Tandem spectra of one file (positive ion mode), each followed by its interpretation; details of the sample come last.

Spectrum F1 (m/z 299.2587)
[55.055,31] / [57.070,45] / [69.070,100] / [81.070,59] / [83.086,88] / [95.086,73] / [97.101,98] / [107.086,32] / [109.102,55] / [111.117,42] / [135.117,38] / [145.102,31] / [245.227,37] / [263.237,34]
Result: Composition C18H35O3+; not identified further. Elutes at 4.6 min.
Peaks:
263.237: C18H31O+ (loss of 2 H2O)
245.227: C18H29+ (loss of 3 H2O)
145.102: C11H13+ (loss of C7H22O3)
135.117: C10H15+ (loss of C8H20O3)
111.117: C8H15+ (loss of C10H20O3)
109.102: C8H13+ (loss of C10H22O3)
107.086: C8H11+ (loss of C10H24O3)
97.101: C7H13+
95.086: C7H11+
83.086: C6H11+
81.070: C6H9+
69.070: C5H9+
57.070: C4H9+
55.055: C4H7+

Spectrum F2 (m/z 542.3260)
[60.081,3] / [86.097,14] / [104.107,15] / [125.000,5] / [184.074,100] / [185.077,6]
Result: Level 3: LPC 20:5 | C28H48NO7P | [M+H]+. Double-bond position and branching are not determined. Elutes at 4.9 min.
Peaks:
184.074: C5H15NO4P+
125.000: C2H6O4P+
104.107: C5H14NO+
86.097: C5H12N+

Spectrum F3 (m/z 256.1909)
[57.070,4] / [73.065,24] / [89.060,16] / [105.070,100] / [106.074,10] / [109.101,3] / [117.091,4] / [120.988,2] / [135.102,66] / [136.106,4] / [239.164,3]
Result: Composition C14H26NO3+; not identified further. Elutes at 4.4 min.
Peaks:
135.102: C6H15O3+ (loss of C8H11N)
105.070: C8H9+ (loss of C6H17NO3)
73.065: C4H9O+ (loss of C10H17NO2)

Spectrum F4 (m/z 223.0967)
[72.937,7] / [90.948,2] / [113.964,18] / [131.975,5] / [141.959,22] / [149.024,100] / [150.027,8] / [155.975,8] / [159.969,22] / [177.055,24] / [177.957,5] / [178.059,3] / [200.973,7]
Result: Diethyl phthalate, CCOC(=O)c1ccccc1C(=O)OCC; C12H14O4, [M+H]+. No standard was run. Elutes at 4.3 min.
Chance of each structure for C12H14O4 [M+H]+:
Diethyl phthalate, CCOC(=O)c1ccccc1C(=O)OCC, p=0.95
something else, p=0.05
Peaks:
177.055: C10H9O3+ (loss of C2H6O)
149.024: C8H5O3+ (loss of C4H10O)

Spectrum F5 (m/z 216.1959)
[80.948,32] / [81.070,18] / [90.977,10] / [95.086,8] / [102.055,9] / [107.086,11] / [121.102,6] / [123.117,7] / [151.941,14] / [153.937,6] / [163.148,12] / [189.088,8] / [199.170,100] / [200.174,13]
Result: C12H26NO2+; most likely C12H22O2 as [M+NH4]+. No structure assigned. Elutes at 4.2 min.
Peaks:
199.170: C12H23O2+ (loss of NH3)
163.148: C12H19+ (loss of 2 H2O + NH3)
123.117: C9H15+ (loss of C3H11NO2)
121.102: C9H13+ (loss of C3H13NO2)
107.086: C8H11+ (loss of C4H15NO2)
95.086: C7H11+ (loss of C5H15NO2)
81.070: C6H9+ (loss of C6H17NO2)

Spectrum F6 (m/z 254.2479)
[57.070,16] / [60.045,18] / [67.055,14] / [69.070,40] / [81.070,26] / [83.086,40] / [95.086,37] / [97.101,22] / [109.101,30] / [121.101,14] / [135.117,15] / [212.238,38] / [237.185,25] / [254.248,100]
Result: Composition C16H32NO+; not identified further. Elutes at 4.6 min.
Peaks:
254.248: precursor
212.238: C14H30N+ (loss of C2H2O)
135.117: C10H15+ (loss of C6H17NO)
121.101: C9H13+ (loss of C7H19NO)
109.101: C8H13+ (loss of C8H19NO)
97.101: C7H13+ (loss of C9H19NO)
95.086: C7H11+ (loss of C9H21NO)
83.086: C6H11+ (loss of C10H21NO)
81.070: C6H9+ (loss of C10H23NO)
69.070: C5H9+ (loss of C11H23NO)
67.055: C5H7+ (loss of C11H25NO)
60.045: C2H6NO+ (loss of C14H26)
57.070: C4H9+ (loss of C12H23NO)

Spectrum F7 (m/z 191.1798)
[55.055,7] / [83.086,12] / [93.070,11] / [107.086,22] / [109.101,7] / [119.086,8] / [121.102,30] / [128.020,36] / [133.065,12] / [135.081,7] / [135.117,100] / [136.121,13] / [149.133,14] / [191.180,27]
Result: Composition C14H23+; not identified further. Elutes at 4.6 min.
Peaks:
191.180: precursor
149.133: C11H17+ (loss of C3H6)
135.117: C10H15+ (loss of C4H8)
121.102: C9H13+ (loss of C5H10)
119.086: C9H11+ (loss of C5H12)
109.101: C8H13+ (loss of C6H10)
107.086: C8H11+ (loss of C6H12)
93.070: C7H9+ (loss of C7H14)
83.086: C6H11+ (loss of C8H12)
55.055: C4H7+ (loss of C10H16)

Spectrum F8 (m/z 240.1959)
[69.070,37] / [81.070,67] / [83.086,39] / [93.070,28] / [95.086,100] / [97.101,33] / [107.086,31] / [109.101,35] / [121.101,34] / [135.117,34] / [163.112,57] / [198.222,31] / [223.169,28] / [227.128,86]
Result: Composition C14H26NO2+; not identified further. Elutes at 4.2 min.
Peaks:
223.169: C14H23O2+ (loss of NH3)
163.112: C11H15O+ (loss of C3H11NO)
135.117: C10H15+ (loss of C4H11NO2)
121.101: C9H13+ (loss of C5H13NO2)
109.101: C8H13+ (loss of C6H13NO2)
107.086: C8H11+ (loss of C6H15NO2)
97.101: C7H13+ (loss of C7H13NO2)
95.086: C7H11+ (loss of C7H15NO2)
93.070: C7H9+ (loss of C7H17NO2)
83.086: C6H11+ (loss of C8H15NO2)
81.070: C6H9+ (loss of C8H17NO2)
69.070: C5H9+ (loss of C9H17NO2)

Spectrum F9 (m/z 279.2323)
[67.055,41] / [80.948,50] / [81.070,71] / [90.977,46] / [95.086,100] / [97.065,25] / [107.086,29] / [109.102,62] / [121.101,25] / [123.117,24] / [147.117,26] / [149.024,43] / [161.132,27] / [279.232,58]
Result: Composition C18H31O2+; not identified further. Likely class: Fatty Acyls. Elutes at 4.7 min.
Peaks:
279.232: precursor
161.132: C12H17+ (loss of C6H14O2)
147.117: C11H15+ (loss of C7H16O2)
123.117: C9H15+ (loss of C9H16O2)
121.101: C9H13+ (loss of C9H18O2)
109.102: C8H13+ (loss of C10H18O2)
107.086: C8H11+ (loss of C10H20O2)
97.065: C6H9O+ (loss of C12H22O)
95.086: C7H11+ (loss of C11H20O2)
81.070: C6H9+ (loss of C12H22O2)
67.055: C5H7+

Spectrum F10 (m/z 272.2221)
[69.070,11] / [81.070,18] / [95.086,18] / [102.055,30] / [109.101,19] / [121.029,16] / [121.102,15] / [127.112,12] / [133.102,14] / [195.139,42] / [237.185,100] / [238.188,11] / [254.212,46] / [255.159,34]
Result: Ion formula probably C15H30NO3+. Elutes at 4.3 min.
Peaks:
254.212: C15H28NO2+ (loss of H2O)
237.185: C15H25O2+ (loss of H2O + NH3)
195.139: C12H19O2+ (loss of C3H11NO)
133.102: C10H13+ (loss of C5H17NO3)
127.112: C8H15O+ (loss of C7H15NO2)
121.102: C9H13+ (loss of C6H17NO3)
109.101: C8H13+ (loss of C7H17NO3)
95.086: C7H11+ (loss of C8H19NO3)
81.070: C6H9+ (loss of C9H21NO3)
69.070: C5H9+

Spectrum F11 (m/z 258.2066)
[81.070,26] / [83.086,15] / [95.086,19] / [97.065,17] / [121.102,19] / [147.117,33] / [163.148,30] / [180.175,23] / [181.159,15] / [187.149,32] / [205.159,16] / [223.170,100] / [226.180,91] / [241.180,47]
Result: Composition C14H28NO3+; not identified further. Elutes at 4.4 min.
Peaks:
241.180: C14H25O3+ (loss of NH3)
226.180: C13H24NO2+ (loss of CH4O)
223.170: C14H23O2+ (loss of H2O + NH3)
205.159: C14H21O+ (loss of 2 H2O + NH3)
187.149: C14H19+ (loss of H9NO3)
181.159: C12H21O+ (loss of C2H7NO2)
180.175: C12H22N+ (loss of C2H6O3)
163.148: C12H19+ (loss of C2H9NO3)
147.117: C11H15+ (loss of C3H13NO3)
121.102: C9H13+ (loss of C5H15NO3)
97.065: C6H9O+ (loss of C8H19NO2)
95.086: C7H11+ (loss of C7H17NO3)
83.086: C6H11+ (loss of C8H17NO3)
81.070: C6H9+ (loss of C8H19NO3)

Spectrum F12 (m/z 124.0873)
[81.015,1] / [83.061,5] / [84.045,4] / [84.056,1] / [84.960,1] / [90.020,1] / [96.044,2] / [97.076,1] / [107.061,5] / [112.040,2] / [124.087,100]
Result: Composition C6H10N3+; not identified further. Likely class: Diazines. Elutes at 4.9 min.
Peaks:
124.087: precursor
107.061: C6H7N2+ (loss of NH3)
97.076: C5H9N2+ (loss of HCN)
84.056: C3H6N3+ (loss of C3H4)
83.061: C4H7N2+ (loss of C2H3N)

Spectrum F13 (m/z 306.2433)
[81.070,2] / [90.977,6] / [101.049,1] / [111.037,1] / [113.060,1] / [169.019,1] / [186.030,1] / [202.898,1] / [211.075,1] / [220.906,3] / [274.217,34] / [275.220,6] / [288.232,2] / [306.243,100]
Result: Composition C19H32NO2+; not identified further. Elutes at 4.2 min.
Peaks:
306.243: precursor
288.232: C19H30NO+ (loss of H2O)
274.217: C18H28NO+ (loss of CH4O)
81.070: C6H9+

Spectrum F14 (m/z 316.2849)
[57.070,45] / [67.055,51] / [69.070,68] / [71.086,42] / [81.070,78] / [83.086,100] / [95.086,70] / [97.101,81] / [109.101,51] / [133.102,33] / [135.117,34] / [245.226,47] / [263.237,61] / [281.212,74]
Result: Composition C18H38NO3+; not identified further. Elutes at 4.7 min.
Peaks:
263.237: C18H31O+ (loss of 2 H2O + NH3)
245.226: C18H29+ (loss of H9NO3)
135.117: C10H15+ (loss of C8H23NO3)
133.102: C10H13+ (loss of C8H25NO3)
109.101: C8H13+
97.101: C7H13+
95.086: C7H11+
83.086: C6H11+
81.070: C6H9+
71.086: C5H11+
69.070: C5H9+
67.055: C5H7+
57.070: C4H9+

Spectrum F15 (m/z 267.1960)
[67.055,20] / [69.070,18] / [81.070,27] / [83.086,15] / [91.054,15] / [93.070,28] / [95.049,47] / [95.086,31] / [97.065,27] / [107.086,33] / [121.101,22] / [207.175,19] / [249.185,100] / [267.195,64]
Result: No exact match. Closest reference: FA 18:2;O3 ([M+H-2H2O]+ 293.2111), shifted by -26.0157 (-C2H2). That gives C16H27O3+. The scaffold is a hypothesis. Elutes at 4.4 min.
Peaks:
267.195: precursor
249.185: C16H25O2+ (loss of H2O)
121.101: C9H13+ (loss of C7H14O3)
107.086: C8H11+ (loss of C8H16O3)
97.065: C6H9O+ (loss of C10H18O2)
95.086: C7H11+ (loss of C9H16O3)
95.049: C6H7O+ (loss of C10H20O2)
93.070: C7H9+ (loss of C9H18O3)
91.054: C7H7+ (loss of C9H20O3)
83.086: C6H11+ (loss of C10H16O3)
81.070: C6H9+ (loss of C10H18O3)
69.070: C5H9+ (loss of C11H18O3)
67.055: C5H7+

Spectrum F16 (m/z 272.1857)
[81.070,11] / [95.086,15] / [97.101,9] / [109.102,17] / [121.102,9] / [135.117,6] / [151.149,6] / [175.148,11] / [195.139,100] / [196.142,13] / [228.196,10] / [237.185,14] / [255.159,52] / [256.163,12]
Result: Composition C14H26NO4+; not identified further. Elutes at 4.1 min.
Peaks:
255.159: C14H23O4+ (loss of NH3)
228.196: C13H26NO2+ (loss of CO2)
195.139: C12H19O2+ (loss of C2H7NO2)
175.148: C13H19+ (loss of CH7NO4)
151.149: C11H19+ (loss of C3H7NO4)
135.117: C10H15+ (loss of C4H11NO4)
121.102: C9H13+ (loss of C5H13NO4)
109.102: C8H13+ (loss of C6H13NO4)
97.101: C7H13+ (loss of C7H13NO4)
95.086: C7H11+ (loss of C7H15NO4)
81.070: C6H9+ (loss of C8H17NO4)

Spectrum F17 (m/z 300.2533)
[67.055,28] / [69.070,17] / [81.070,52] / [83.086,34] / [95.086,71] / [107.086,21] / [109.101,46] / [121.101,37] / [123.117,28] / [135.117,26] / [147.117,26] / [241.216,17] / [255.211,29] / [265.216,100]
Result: Ion formula probably C17H34NO3+. Elutes at 4.8 min.
Peaks:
265.216: C17H29O2+ (loss of H2O + NH3)
241.216: C15H29O2+ (loss of C2H5NO)
147.117: C11H15+ (loss of C6H19NO3)
135.117: C10H15+ (loss of C7H19NO3)
123.117: C9H15+ (loss of C8H19NO3)
121.101: C9H13+ (loss of C8H21NO3)
109.101: C8H13+ (loss of C9H21NO3)
107.086: C8H11+ (loss of C9H23NO3)
95.086: C7H11+
83.086: C6H11+
81.070: C6H9+
69.070: C5H9+
67.055: C5H7+

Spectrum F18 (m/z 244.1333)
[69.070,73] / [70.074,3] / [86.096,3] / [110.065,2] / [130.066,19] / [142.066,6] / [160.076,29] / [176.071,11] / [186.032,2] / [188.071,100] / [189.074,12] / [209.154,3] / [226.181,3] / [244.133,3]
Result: C15H18NO2+; most likely C15H17NO2 as [M+H]+. No structure assigned. Elutes at 4.5 min.
Chance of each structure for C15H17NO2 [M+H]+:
Monaprenylindole A, CC(C)=CCc1ccc2c(CC(=O)O)c[nH]c2c1, p=0.10
CC(C)=CCOC(=O)Cc1c[nH]c2ccccc12 (in silico), p=0.06
something else, p=0.84
Peaks:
244.133: precursor
188.071: C11H10NO2+ (loss of C4H8)
176.071: C10H10NO2+ (loss of C5H8)
160.076: C10H10NO+ (loss of C5H8O)
142.066: C10H8N+ (loss of C5H10O2)
130.066: C9H8N+ (loss of C6H10O2)
69.070: C5H9+ (loss of C10H9NO2)

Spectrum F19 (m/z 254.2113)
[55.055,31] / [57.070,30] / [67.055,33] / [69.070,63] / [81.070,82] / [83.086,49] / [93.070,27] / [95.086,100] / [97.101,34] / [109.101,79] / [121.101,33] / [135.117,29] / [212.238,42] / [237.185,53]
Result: Composition C15H28NO2+; not identified further. Elutes at 4.6 min.
Peaks:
237.185: C15H25O2+ (loss of NH3)
135.117: C10H15+ (loss of C5H13NO2)
121.101: C9H13+ (loss of C6H15NO2)
109.101: C8H13+ (loss of C7H15NO2)
97.101: C7H13+ (loss of C8H15NO2)
95.086: C7H11+ (loss of C8H17NO2)
93.070: C7H9+ (loss of C8H19NO2)
83.086: C6H11+ (loss of C9H17NO2)
81.070: C6H9+ (loss of C9H19NO2)
69.070: C5H9+ (loss of C10H19NO2)
67.055: C5H7+ (loss of C10H21NO2)
57.070: C4H9+ (loss of C11H19NO2)
55.055: C4H7+ (loss of C11H21NO2)

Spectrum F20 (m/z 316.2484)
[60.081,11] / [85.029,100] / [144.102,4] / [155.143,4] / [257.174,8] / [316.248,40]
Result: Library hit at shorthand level: CAR 10:0 | C17H33NO4 | [M+H]+. Branching and the place of the chain on the backbone are not determined. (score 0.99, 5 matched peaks). Elutes at 4.1 min.
Peaks:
316.248: precursor
257.174: C14H25O4+ (loss of C3H9N)
155.143: C10H19O+ (loss of C7H15NO3)
144.102: C7H14NO2+ (loss of C10H20O2)
85.029: C4H5O2+
60.081: C3H10N+

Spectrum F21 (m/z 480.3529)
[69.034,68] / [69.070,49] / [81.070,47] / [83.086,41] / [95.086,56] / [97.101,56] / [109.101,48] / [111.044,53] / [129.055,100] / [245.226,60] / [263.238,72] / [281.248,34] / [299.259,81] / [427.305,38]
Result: C24H50NO8+; most likely C24H46O8 as [M+NH4]+. No structure assigned. Elutes at 4.7 min.
Peaks:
427.305: C24H43O6+ (loss of 2 H2O + NH3)
299.259: C18H35O3+ (loss of C6H15NO5)
263.238: C18H31O+
245.226: C18H29+
129.055: C6H9O3+
111.044: C6H7O2+
109.101: C8H13+
97.101: C7H13+
95.086: C7H11+
83.086: C6H11+
81.070: C6H9+
69.070: C5H9+
69.034: C4H5O+

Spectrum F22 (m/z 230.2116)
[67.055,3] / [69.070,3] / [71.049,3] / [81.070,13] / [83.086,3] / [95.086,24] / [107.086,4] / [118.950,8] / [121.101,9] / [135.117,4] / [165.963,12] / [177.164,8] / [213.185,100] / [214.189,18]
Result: C13H28NO2+; most likely C13H24O2 as [M+NH4]+. No structure assigned. Elutes at 4.7 min.
Chance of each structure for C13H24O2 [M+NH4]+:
11-methyldodecane-2,10-dione, CC(=O)CCCCCCCC(=O)C(C)C, p=0.08
tridecane-2,12-dione, CC(=O)CCCCCCCCCC(C)=O, p=0.05
something else, p=0.87
Peaks:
213.185: C13H25O2+ (loss of NH3)
177.164: C13H21+ (loss of 2 H2O + NH3)
135.117: C10H15+ (loss of C3H13NO2)
121.101: C9H13+ (loss of C4H15NO2)
107.086: C8H11+ (loss of C5H17NO2)
95.086: C7H11+ (loss of C6H17NO2)
81.070: C6H9+ (loss of C7H19NO2)

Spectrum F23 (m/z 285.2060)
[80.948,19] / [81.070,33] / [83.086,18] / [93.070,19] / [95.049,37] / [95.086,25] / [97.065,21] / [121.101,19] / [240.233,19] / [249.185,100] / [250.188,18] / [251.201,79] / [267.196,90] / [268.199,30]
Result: Composition C16H29O4+; not identified further. Elutes at 4.4 min.
Peaks:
267.196: C16H27O3+ (loss of H2O)
249.185: C16H25O2+ (loss of 2 H2O)
121.101: C9H13+ (loss of C7H16O4)
97.065: C6H9O+ (loss of C10H20O3)
95.086: C7H11+ (loss of C9H18O4)
95.049: C6H7O+ (loss of C10H22O3)
93.070: C7H9+ (loss of C9H20O4)
83.086: C6H11+
81.070: C6H9+

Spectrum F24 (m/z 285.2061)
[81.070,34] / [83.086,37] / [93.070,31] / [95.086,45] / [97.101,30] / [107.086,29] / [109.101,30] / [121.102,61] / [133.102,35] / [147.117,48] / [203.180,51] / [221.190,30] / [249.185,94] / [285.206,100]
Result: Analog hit: FA 18:2;O3 | [M+H-H2O]+ | delta -26.0157 | -C2H2. That gives C16H29O4+. Treat the relationship as a lead only. Elutes at 4.9 min.
Peaks:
285.206: precursor
249.185: C16H25O2+ (loss of 2 H2O)
203.180: C15H23+ (loss of CH6O4)
147.117: C11H15+ (loss of C5H14O4)
133.102: C10H13+ (loss of C6H16O4)
121.102: C9H13+ (loss of C7H16O4)
109.101: C8H13+ (loss of C8H16O4)
107.086: C8H11+ (loss of C8H18O4)
97.101: C7H13+ (loss of C9H16O4)
95.086: C7H11+ (loss of C9H18O4)
93.070: C7H9+ (loss of C9H20O4)
83.086: C6H11+
81.070: C6H9+

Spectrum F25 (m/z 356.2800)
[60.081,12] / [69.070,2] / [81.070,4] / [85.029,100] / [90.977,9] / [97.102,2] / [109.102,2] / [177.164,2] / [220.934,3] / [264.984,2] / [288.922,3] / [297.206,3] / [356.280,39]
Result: Lipid: CAR 13:1 (C20H37NO4, [M+H]+). Double-bond position and branching are not determined. Elutes at 4.7 min.
Peaks:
356.280: precursor
85.029: C4H5O2+
60.081: C3H10N+

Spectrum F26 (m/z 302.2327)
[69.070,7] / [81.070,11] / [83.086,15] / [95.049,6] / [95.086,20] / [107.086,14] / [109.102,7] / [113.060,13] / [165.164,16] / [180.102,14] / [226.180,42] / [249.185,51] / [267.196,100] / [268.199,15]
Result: Composition C16H32NO4+; not identified further. Elutes at 4.4 min.
Peaks:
267.196: C16H27O3+ (loss of H2O + NH3)
249.185: C16H25O2+ (loss of 2 H2O + NH3)
226.180: C13H24NO2+ (loss of C3H8O2)
165.164: C12H21+ (loss of C4H11NO4)
113.060: C6H9O2+ (loss of C10H23NO2)
109.102: C8H13+ (loss of C8H19NO4)
107.086: C8H11+ (loss of C8H21NO4)
95.086: C7H11+
95.049: C6H7O+
83.086: C6H11+
81.070: C6H9+
69.070: C5H9+

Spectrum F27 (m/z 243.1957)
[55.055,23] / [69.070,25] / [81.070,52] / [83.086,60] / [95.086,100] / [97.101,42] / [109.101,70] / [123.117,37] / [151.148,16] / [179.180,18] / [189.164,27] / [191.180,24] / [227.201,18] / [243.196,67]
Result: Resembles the [M+H]+ spectrum of FA 18:2;O (m/z 297.2424); the precursor differs by -C4H6. Ion C14H27O3+, neutral C14H26O3. The scaffold is a hypothesis. Elutes at 4.8 min.
Peaks:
243.196: precursor
189.164: C14H21+ (loss of 3 H2O)
123.117: C9H15+ (loss of C5H12O3)
109.101: C8H13+ (loss of C6H14O3)
97.101: C7H13+ (loss of C7H14O3)
95.086: C7H11+ (loss of C7H16O3)
83.086: C6H11+ (loss of C8H16O3)
81.070: C6H9+ (loss of C8H18O3)
69.070: C5H9+ (loss of C9H18O3)
55.055: C4H7+ (loss of C10H20O3)

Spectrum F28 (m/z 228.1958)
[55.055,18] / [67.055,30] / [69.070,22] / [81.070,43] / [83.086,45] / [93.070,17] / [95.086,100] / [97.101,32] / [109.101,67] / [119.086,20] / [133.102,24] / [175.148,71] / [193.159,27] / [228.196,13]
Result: Composition C13H26NO2+; not identified further. Elutes at 4.1 min.
Peaks:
228.196: precursor
193.159: C13H21O+ (loss of H2O + NH3)
175.148: C13H19+ (loss of 2 H2O + NH3)
133.102: C10H13+ (loss of C3H13NO2)
119.086: C9H11+ (loss of C4H15NO2)
109.101: C8H13+ (loss of C5H13NO2)
97.101: C7H13+ (loss of C6H13NO2)
95.086: C7H11+ (loss of C6H15NO2)
93.070: C7H9+ (loss of C6H17NO2)
83.086: C6H11+ (loss of C7H15NO2)
81.070: C6H9+ (loss of C7H17NO2)
69.070: C5H9+ (loss of C8H17NO2)
67.055: C5H7+ (loss of C8H19NO2)
55.055: C4H7+ (loss of C9H19NO2)

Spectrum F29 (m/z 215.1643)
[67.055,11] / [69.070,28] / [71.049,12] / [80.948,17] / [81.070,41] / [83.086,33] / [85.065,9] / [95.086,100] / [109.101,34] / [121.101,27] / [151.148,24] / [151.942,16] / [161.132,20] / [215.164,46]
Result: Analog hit: Dodecanedioic acid | O=C(O)CCCCCCCCCCC(=O)O | [M+H-H2O]+ | delta +2.0157 | +H2. Ion formula C12H23O3+. The formula is firmer than the structure. Elutes at 4.0 min.
Peaks:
215.164: precursor
161.132: C12H17+ (loss of 3 H2O)
151.148: C11H19+ (loss of CH2O2 + H2O)
121.101: C9H13+ (loss of C3H10O3)
109.101: C8H13+ (loss of C4H10O3)
95.086: C7H11+ (loss of C5H12O3)
85.065: C5H9O+ (loss of C7H14O2)
83.086: C6H11+ (loss of C6H12O3)
81.070: C6H9+ (loss of C6H14O3)
71.049: C4H7O+ (loss of C8H16O2)
69.070: C5H9+ (loss of C7H14O3)
67.055: C5H7+ (loss of C7H16O3)

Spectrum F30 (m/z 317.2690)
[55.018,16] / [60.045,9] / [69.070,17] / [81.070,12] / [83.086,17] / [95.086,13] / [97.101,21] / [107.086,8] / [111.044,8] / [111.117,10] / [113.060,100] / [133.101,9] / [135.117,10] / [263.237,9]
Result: C18H37O4+; most likely C18H36O4 as [M+H]+. No structure assigned. Elutes at 4.6 min.
Peaks:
263.237: C18H31O+ (loss of 3 H2O)
135.117: C10H15+ (loss of C8H22O4)
133.101: C10H13+ (loss of C8H24O4)
113.060: C6H9O2+
111.117: C8H15+
111.044: C6H7O2+
107.086: C8H11+
97.101: C7H13+
95.086: C7H11+
83.086: C6H11+
81.070: C6H9+
69.070: C5H9+
55.018: C3H3O+

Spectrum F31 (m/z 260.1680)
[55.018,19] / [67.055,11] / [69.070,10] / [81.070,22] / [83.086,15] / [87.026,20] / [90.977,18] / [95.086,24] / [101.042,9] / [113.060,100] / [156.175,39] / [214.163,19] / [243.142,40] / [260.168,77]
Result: C13H26NO2S+; most likely C13H25NO2S as [M+H]+. No structure assigned. Elutes at 4.1 min.
Chance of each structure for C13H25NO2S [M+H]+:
2-nonyl-1,3-thiazolidine-4-carboxylic acid, CCCCCCCCCC1NC(C(=O)O)CS1, p=0.43
something else, p=0.57
Peaks:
260.168: precursor
243.142: C13H23O2S+ (loss of NH3)
214.163: C12H24NS+ (loss of CH2O2)
156.175: C10H22N+ (loss of C3H4O2S)
113.060: C6H9O2+ (loss of C7H17NS)
101.042: C5H9S+ (loss of C8H17NO2)
95.086: C7H11+ (loss of C6H15NO2S)
87.026: C4H7S+ (loss of C9H19NO2)
83.086: C6H11+ (loss of C7H15NO2S)
81.070: C6H9+ (loss of C7H17NO2S)
69.070: C5H9+ (loss of C8H17NO2S)
67.055: C5H7+ (loss of C8H19NO2S)
55.018: C3H3O+

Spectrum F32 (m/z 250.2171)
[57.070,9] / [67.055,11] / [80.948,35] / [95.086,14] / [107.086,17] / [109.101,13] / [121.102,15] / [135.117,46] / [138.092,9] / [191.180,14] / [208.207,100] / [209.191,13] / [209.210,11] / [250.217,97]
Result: Composition C16H28NO+; not identified further. Elutes at 4.6 min.
Peaks:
250.217: precursor
209.191: C14H25O+ (loss of C2H3N)
208.207: C14H26N+ (loss of C2H2O)
191.180: C14H23+ (loss of C2H5NO)
138.092: C8H12NO+ (loss of C8H16)
135.117: C10H15+ (loss of C6H13NO)
121.102: C9H13+ (loss of C7H15NO)
109.101: C8H13+ (loss of C8H15NO)
107.086: C8H11+ (loss of C8H17NO)
95.086: C7H11+ (loss of C9H17NO)
67.055: C5H7+ (loss of C11H21NO)
57.070: C4H9+ (loss of C12H19NO)

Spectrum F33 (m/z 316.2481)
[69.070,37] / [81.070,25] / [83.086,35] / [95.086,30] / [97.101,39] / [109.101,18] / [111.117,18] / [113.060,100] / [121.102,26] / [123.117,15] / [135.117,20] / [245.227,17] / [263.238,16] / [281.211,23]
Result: C17H34NO4+; most likely C17H30O4 as [M+NH4]+. No structure assigned. Elutes at 4.6 min.
Peaks:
281.211: C17H29O3+ (loss of H2O + NH3)
135.117: C10H15+ (loss of C7H19NO4)
123.117: C9H15+ (loss of C8H19NO4)
121.102: C9H13+ (loss of C8H21NO4)
113.060: C6H9O2+
111.117: C8H15+
109.101: C8H13+
97.101: C7H13+
95.086: C7H11+
83.086: C6H11+
81.070: C6H9+
69.070: C5H9+

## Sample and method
Sample origin: Mus musculus
MS platform: Q Exactive
Study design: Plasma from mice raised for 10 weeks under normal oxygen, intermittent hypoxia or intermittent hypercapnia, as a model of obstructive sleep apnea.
Time: 10 weeks
Material: blood plasma
Project: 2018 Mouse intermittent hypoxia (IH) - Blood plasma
